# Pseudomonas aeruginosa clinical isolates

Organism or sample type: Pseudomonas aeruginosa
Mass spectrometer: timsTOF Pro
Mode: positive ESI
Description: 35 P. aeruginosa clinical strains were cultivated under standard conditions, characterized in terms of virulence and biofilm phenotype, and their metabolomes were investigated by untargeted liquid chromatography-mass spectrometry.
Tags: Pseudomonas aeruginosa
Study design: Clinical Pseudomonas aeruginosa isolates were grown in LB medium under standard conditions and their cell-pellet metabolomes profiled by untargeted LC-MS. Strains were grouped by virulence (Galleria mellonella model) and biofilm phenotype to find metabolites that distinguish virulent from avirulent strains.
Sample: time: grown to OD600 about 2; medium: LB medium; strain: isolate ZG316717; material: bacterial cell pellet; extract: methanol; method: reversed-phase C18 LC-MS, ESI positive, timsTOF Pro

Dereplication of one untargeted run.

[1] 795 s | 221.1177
161.0965 10000 <C11H13O+ loss of C2H4O2>; 221.1178 1702 <precursor>; 155.0597 1026; 91.0544 963 <C7H7+ loss of C6H10O3>; 77.0405 693; 162.1034 675; 146.0741 567; 115.0562 531
65.0393 513 <C5H5+ loss of C8H12O3>; 159.0800 513 <C11H11O+ loss of C2H6O2>
Result: The ion is C13H17O3+. Estimated probability 1.00.

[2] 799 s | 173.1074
173.1077 10000 <precursor>; 105.0447 1549 <C6H5N2+ loss of C5H8>; 77.0380 1299 <C6H5+ loss of C5H8N2>; 117.0574 1116 <C8H7N+•>; 128.0497 1002 <C9H6N+ loss of C2H7N>; 68.0502 980 <C4H6N+ loss of C7H7N>; 127.0530 889; 132.0071 889
102.0459 797 <C8H6+•>; 143.0770 775
Result: The ion is C11H13N2+. Estimated probability 0.98.

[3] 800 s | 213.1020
213.1022 10000 <precursor>; 169.0768 2279 <C11H9N2+ loss of C2H4O>; 170.0842 2141 <C11H10N2+•>; 198.0795 1788 <C12H10N2O+•>; 144.0804 1493 <C10H10N+ loss of C3H3NO>; 72.0795 1395; 61.0097 1296; 94.0660 904 <C6H8N+ loss of C7H5NO>
196.2080 825; 140.1415 766
Result: Ion C13H13N2O+, likely [M+H]+ of C13H12N2O; structure open. Estimated probability 0.90.
Structure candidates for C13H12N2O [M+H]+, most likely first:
  Harmine, COc1ccc2c(c1)[nH]c1c(C)nccc12, p=0.39
  6-Methoxyharman, COc1ccc2[nH]c3c(C)nccc3c2c1, p=0.09
  something else, p=0.52

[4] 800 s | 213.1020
170.0844 10000 <C11H10N2+•>; 198.0791 5122 <C12H10N2O+•>; 70.0645 2181 <C4H8N+ loss of C9H5NO>; 75.0216 1848; 141.0615 1273; 98.0630 1243; 135.0920 1243; 88.0166 1182
123.0019 1121; 193.0758 1121
Result: Ion C13H13N2O+, likely [M+H]+ of C13H12N2O; structure open. Estimated probability 0.91.
Structure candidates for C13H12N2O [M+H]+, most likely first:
  Harmine, COc1ccc2c(c1)[nH]c1c(C)nccc12, p=0.25
  6-Methoxyharman, COc1ccc2[nH]c3c(C)nccc3c2c1, p=0.09
  something else, p=0.66

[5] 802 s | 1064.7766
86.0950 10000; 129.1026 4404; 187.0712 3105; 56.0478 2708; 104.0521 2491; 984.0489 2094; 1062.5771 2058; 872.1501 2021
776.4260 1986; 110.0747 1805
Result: Unknown.

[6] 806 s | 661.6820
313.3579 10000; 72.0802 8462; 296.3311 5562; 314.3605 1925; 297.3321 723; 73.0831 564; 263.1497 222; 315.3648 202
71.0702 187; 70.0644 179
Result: Unknown.

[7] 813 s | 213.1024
213.1021 10000 <precursor>; 169.0765 5498 <C11H9N2+ loss of C2H4O>; 170.0847 3535 <C11H10N2+•>; 198.0784 2983 <C12H10N2O+•>; 57.0700 2238; 168.0691 2209 <C11H8N2+•>; 95.0538 1133; 128.0524 1105
90.9029 994; 89.0383 884 <C7H5+ loss of C6H8N2O>
Result: Ion C13H13N2O+, likely [M+H]+ of C13H12N2O; structure open. Estimated probability 0.92.
Structure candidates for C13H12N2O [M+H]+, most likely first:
  Harmine, COc1ccc2c(c1)[nH]c1c(C)nccc12, p=0.39
  6-Methoxyharman, COc1ccc2[nH]c3c(C)nccc3c2c1, p=0.12
  7-methoxy-1-methyl-2H-pyrido[3,4-b]indole, COc1ccc2c3cc[nH]c(C)c-3nc2c1, p=0.05
  something else, p=0.44

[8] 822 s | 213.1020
213.1015 10000 <precursor>; 169.0752 8101 <C11H9N2+ loss of C2H4O>; 170.0836 5269 <C11H10N2+•>; 198.0794 2006 <C12H10N2O+•>; 108.9624 1390; 95.0859 1203; 199.0838 1203; 72.0792 1150
154.1217 1150; 125.0701 1069 <C6H9N2O+ loss of C7H4>
Result: Ion C13H13N2O+, likely [M+H]+ of C13H12N2O; structure open. Estimated probability 0.94.
Structure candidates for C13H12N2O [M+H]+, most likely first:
  Harmine, COc1ccc2c(c1)[nH]c1c(C)nccc12, p=0.39
  6-Methoxyharman, COc1ccc2[nH]c3c(C)nccc3c2c1, p=0.11
  7-methoxy-1-methyl-2H-pyrido[3,4-b]indole, COc1ccc2c3cc[nH]c(C)c-3nc2c1, p=0.10
  something else, p=0.40

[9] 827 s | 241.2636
72.0801 10000 <C4H10N+ loss of C11H23N>; 224.2378 5532 <C15H30N+ loss of NH3>; 225.2410 1398; 73.0839 309; 55.0550 272; 71.0836 189; 85.1019 185; 57.0687 160
84.0798 134; 70.0635 123
Result: Ion C15H33N2+, likely [M+H]+ of C15H32N2; structure open. Estimated probability 0.97.
Structure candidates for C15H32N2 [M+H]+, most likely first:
  C=CCCCCCCCCCNCCCCN (in silico), p=0.17
  something else, p=0.83

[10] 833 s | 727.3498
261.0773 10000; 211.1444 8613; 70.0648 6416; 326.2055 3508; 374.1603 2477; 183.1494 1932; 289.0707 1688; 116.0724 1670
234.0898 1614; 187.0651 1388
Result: Unknown.

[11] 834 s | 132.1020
86.0957 10000 <C5H12N+ loss of CH2O2>; 62.9819 1078; 69.0691 1034 <C5H9+ loss of CH5NO2>; 88.0121 922; 69.0778 876; 115.0773 787; 87.0994 674; 116.0192 539
68.9332 337
Result: Ion C6H14NO2+, likely [M+H]+ of C6H13NO2; structure open. Estimated probability 0.95.
Structure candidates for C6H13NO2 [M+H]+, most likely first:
  Leucine, CC(C)CC(N)C(=O)O, p=0.32
  Isoleucine, CCC(C)C(N)C(=O)O, p=0.04
  something else, p=0.64

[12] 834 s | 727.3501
261.0772 10000; 211.1447 5581; 402.1580 1957; 326.2043 1799; 374.1626 1691; 233.0821 1510; 70.0642 1449 <C4H8N+>; 262.0823 1316
116.0718 1183; 183.1501 1171 <C10H19N2O+>
Result: Formula only (level 4): C39H44F2N8O4, [M+H]+.
